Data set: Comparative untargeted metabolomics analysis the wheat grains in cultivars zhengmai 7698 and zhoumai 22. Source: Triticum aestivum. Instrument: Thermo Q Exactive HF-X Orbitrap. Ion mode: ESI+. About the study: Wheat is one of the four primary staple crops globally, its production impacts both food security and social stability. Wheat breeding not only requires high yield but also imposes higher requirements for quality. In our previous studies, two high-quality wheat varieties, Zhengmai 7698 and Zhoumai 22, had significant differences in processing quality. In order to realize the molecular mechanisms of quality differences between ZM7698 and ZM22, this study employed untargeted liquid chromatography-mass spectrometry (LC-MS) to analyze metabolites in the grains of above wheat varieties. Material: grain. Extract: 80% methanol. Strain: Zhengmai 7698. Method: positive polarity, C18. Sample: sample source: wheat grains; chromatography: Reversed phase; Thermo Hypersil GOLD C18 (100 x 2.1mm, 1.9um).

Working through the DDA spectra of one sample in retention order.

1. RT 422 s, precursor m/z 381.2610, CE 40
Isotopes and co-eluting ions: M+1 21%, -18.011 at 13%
50-100%: m/z 381.2607 [precursor]
4-15%: m/z 249.1827 [C14H26NaO2+ (loss of C6H12O3)]
0-4%: m/z 155.0678 [C6H12NaO3+] / 349.1713 / 300.9627 / 367.1792 / 363.2499
-> Likely formula C20H38O5 ([M+Na]+, ion C20H38NaO5+). (p = 0.92)

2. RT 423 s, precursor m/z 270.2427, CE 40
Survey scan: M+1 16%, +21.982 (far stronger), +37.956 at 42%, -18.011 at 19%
50-100%: m/z 95.0860 [C7H11+ (loss of C9H21NO2)] / 135.0030 / 270.2426 [precursor]
15-50%: m/z 69.0706 [C5H9+] / 81.0705 [C6H9+ (loss of C10H23NO2)] / 216.1529 / 109.1016 [C8H13+ (loss of C8H19NO2)] / 257.0325 / 83.0863 [C6H11+ (loss of C10H21NO2)] / 67.0550 [C5H7+] / 97.1016 [C7H13+ (loss of C9H19NO2)] / 55.0548 [C4H7+] / 123.1168 [C9H15+ (loss of C7H17NO2)] / 253.2171 [C16H29O2+ (loss of NH3)]
-> Composition C16H32NO2+; not identified further. (p = 0.98)

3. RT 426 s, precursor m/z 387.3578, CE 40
50-100%: m/z 105.0703 [C8H9+]
15-50%: m/z 387.3581 [precursor] / 352.3218 [C22H42NO2+ (loss of H2O + NH3)] / 72.0815 [C4H10N+] / 369.3473 [C22H45N2O2+ (loss of H2O)]
4-15%: m/z 214.7938 / 355.0710 / 106.0732 / 73.0472 / 91.0574 / 300.9643 / 95.0858 [C7H11+] / 81.0704 [C6H9+] / 83.0859 [C6H11+]
-> Likely formula C22H46N2O3 ([M+H]+, ion C22H47N2O3+). (p = 0.90)
